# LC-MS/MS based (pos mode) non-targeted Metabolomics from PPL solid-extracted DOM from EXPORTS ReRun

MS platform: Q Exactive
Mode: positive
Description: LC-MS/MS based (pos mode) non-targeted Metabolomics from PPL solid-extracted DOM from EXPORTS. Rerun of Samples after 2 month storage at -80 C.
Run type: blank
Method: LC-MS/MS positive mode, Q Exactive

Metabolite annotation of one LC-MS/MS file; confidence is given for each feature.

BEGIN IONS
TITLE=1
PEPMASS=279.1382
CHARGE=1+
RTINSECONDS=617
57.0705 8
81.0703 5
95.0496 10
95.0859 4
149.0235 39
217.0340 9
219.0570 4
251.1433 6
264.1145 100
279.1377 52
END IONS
Composition C19H19O2+; not identified further.
Peak formulas, by exact mass: 57.0705: C4H9+; 81.0703: C6H9+ (C13H10O2 lost); 95.0496: C6H7O+ (C13H12O lost); 95.0859: C7H11+ (C12H8O2 lost); 251.1433: C18H19O+ (CO lost); 264.1145: C18H16O2+•; 279.1377: C19H19O2+ precursor

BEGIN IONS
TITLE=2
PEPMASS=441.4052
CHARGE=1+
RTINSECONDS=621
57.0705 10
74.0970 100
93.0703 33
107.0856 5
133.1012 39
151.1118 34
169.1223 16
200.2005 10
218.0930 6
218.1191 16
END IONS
Formula C26H52N2O3 ([M+H]+), rings plus double bonds: 2. No structure assigned.
Peak formulas, by exact mass: 57.0705: C4H9+; 74.0970: C4H12N+; 93.0703: C7H9+; 107.0856: C8H11+; 133.1012: C10H13+; 151.1118: C10H15O+; 169.1223: C10H17O2+; 200.2005: C12H26NO+

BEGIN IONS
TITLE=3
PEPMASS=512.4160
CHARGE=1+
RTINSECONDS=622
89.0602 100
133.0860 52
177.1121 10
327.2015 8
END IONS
Likely formula C26H54O8 ([M+NH4]+, ion C26H58NO8+).
Peak formulas, by exact mass: 89.0602: C4H9O2+; 133.0860: C6H13O3+; 177.1121: C8H17O4+; 327.2015: C14H31O8+ (C12H27N lost)
Chance of each structure for C26H54O8 [M+NH4]+: Dodecylheptaglycol, CCCCCCCCCCCCOCCOCCOCCOCCOCCOCCOCCO 0.30; CCCCCCCCCCC(C)OCCOCCOCCOCCOCCOCCOCCO (in silico) 0.05; something else 0.65

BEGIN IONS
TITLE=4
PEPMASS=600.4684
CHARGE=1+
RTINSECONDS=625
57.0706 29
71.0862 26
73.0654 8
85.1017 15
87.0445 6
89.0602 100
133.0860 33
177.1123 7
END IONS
[M+NH4]+ of Polidocanol (C30H62O10); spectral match. CCCCCCCCCCCCOCCOCCOCCOCCOCCOCCOCCOCCOCCO Branching and double-bond position are not determined by this spectrum.
Peak formulas, by exact mass: 57.0706: C4H9+; 71.0862: C5H11+; 73.0654: C4H9O+; 85.1017: C6H13+; 87.0445: C4H7O2+; 89.0602: C4H9O2+; 133.0860: C6H13O3+; 177.1123: C8H17O4+

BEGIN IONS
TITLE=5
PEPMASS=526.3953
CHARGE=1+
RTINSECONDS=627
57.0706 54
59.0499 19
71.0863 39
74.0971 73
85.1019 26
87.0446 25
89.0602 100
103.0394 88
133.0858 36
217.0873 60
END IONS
Composition C26H56NO9+; not identified further. Likely class: Carboxylic acids and derivatives.
Peak formulas, by exact mass: 57.0706: C4H9+; 59.0499: C3H7O+; 71.0863: C5H11+; 85.1019: C6H13+; 87.0446: C4H7O2+; 89.0602: C4H9O2+; 103.0394: C4H7O3+; 133.0858: C6H13O3+; 217.0873: C13H13O3+

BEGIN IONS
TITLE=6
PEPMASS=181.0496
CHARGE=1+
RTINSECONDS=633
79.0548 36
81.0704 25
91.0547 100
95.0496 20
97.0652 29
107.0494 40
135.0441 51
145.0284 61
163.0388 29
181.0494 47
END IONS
Composition C9H9O4+; not identified further.
Peak formulas, by exact mass: 79.0548: C6H7+ (C3H2O4 lost); 81.0704: C6H9+ (C3O4 lost); 91.0547: C7H7+ (C2H2O4 lost); 95.0496: C6H7O+ (C3H2O3 lost); 97.0652: C6H9O+ (C3O3 lost); 107.0494: C7H7O+ (C2H2O3 lost); 135.0441: C8H7O2+ (CH2O2 lost); 145.0284: C9H5O2+ (2 H2O lost); 163.0388: C9H7O3+ (H2O lost); 181.0494: C9H9O4+ precursor

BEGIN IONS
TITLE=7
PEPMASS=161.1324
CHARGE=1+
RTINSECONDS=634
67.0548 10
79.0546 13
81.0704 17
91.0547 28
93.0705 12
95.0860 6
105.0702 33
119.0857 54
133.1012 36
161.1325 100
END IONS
Composition C12H17+; not identified further. May be an in-source fragment.
Peak formulas, by exact mass: 67.0548: C5H7+ (C7H10 lost); 79.0546: C6H7+ (C6H10 lost); 81.0704: C6H9+ (C6H8 lost); 91.0547: C7H7+ (C5H10 lost); 93.0705: C7H9+ (C5H8 lost); 95.0860: C7H11+ (C5H6 lost); 105.0702: C8H9+ (C4H8 lost); 119.0857: C9H11+ (C3H6 lost); 133.1012: C10H13+ (C2H4 lost); 161.1325: C12H17+ precursor

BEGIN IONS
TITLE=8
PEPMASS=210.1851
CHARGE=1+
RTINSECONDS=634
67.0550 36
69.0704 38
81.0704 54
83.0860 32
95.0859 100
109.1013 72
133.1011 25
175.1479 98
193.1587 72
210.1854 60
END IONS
Composition C13H24NO+; not identified further.
Peak formulas, by exact mass: 67.0550: C5H7+ (C8H17NO lost); 69.0704: C5H9+ (C8H15NO lost); 81.0704: C6H9+ (C7H15NO lost); 83.0860: C6H11+ (C7H13NO lost); 95.0859: C7H11+ (C6H13NO lost); 109.1013: C8H13+ (C5H11NO lost); 133.1011: C10H13+ (C3H11NO lost); 175.1479: C13H19+ (H2O + NH3 lost); 193.1587: C13H21O+ (NH3 lost); 210.1854: C13H24NO+ precursor

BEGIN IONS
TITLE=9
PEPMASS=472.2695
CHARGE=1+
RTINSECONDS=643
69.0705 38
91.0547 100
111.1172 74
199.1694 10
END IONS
Composition C27H38NO6+; not identified further.
Peak formulas, by exact mass: 69.0705: C5H9+; 91.0547: C7H7+; 111.1172: C8H15+; 199.1694: C12H23O2+

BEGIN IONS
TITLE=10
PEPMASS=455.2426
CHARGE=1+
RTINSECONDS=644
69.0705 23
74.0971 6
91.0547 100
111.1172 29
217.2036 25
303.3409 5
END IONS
Likely formula C27H34O6 ([M+H]+, ion C27H35O6+).
Peak formulas, by exact mass: 69.0705: C5H9+; 91.0547: C7H7+; 111.1172: C8H15+
Chance of each structure for C27H34O6 [M+H]+: CC(C)C(=O)OCC(C)(C)C(OC(=O)c1ccccc1C(=O)OCc1ccccc1)C(C)C 0.46; CCCC(=O)OCC(C)(C)C(OC(=O)c1ccccc1C(=O)OCc1ccccc1)C(C)C 0.03; something else 0.51

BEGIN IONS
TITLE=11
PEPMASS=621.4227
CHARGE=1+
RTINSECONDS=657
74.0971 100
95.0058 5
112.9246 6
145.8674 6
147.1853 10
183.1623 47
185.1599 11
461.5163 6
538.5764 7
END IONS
No confident match or formula.

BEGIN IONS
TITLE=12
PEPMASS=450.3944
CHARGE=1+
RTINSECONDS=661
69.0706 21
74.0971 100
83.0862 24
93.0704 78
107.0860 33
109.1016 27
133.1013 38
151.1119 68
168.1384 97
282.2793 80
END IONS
Tentative composition C28H52NO3+.
Peak formulas, by exact mass: 69.0706: C5H9+; 74.0971: C4H12N+; 83.0862: C6H11+; 93.0704: C7H9+; 107.0860: C8H11+; 109.1016: C8H13+; 133.1013: C10H13+; 151.1119: C10H15O+; 168.1384: C10H18NO+; 282.2793: C18H36NO+ (C10H16O2 lost)

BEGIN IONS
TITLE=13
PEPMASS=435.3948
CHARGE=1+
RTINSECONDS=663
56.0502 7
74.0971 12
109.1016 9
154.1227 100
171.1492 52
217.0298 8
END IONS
Composition C27H51N2O2+; not identified further.
Peak formulas, by exact mass: 56.0502: C3H6N+; 74.0971: C4H12N+; 109.1016: C8H13+; 154.1227: C9H16NO+; 171.1492: C9H19N2O+

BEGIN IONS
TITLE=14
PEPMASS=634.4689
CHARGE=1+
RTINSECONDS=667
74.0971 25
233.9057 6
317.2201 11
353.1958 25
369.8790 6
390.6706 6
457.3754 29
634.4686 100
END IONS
No confident match or formula.

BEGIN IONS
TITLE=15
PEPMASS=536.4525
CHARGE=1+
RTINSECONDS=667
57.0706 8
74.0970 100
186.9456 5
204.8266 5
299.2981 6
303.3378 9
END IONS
Composition C29H62NO7+; not identified further. Another ion of the same compound would help confirm this.
Peak formulas, by exact mass: 57.0706: C4H9+; 74.0970: C4H12N+

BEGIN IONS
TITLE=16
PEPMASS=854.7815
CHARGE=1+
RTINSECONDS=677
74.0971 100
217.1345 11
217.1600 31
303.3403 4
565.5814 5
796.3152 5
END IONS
Unknown.

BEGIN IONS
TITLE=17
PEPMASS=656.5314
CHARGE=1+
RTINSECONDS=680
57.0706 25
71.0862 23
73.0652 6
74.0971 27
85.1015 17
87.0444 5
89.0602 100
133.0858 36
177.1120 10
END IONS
Composition C34H74NO10+; not identified further. Likely class: Organooxygen compounds.
Peak formulas, by exact mass: 57.0706: C4H9+; 71.0862: C5H11+; 73.0652: C4H9O+; 85.1015: C6H13+; 87.0444: C4H7O2+

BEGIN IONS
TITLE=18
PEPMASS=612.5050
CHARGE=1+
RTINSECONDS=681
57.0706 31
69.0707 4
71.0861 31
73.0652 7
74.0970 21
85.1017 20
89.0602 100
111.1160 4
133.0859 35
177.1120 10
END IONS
Composition C32H70NO9+; not identified further.
Peak formulas, by exact mass: 57.0706: C4H9+; 69.0707: C5H9+; 71.0861: C5H11+; 73.0652: C4H9O+; 85.1017: C6H13+

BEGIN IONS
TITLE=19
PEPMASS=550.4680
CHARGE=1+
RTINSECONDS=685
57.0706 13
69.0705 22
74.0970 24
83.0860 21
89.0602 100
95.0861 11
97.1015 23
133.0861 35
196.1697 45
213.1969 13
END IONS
Composition C30H64NO7+; not identified further.
Peak formulas, by exact mass: 57.0706: C4H9+; 69.0705: C5H9+; 83.0860: C6H11+; 95.0861: C7H11+; 97.1015: C7H13+; 196.1697: C12H22NO+

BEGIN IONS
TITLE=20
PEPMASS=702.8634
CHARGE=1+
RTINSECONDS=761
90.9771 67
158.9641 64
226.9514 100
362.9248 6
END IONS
No confident match or formula.
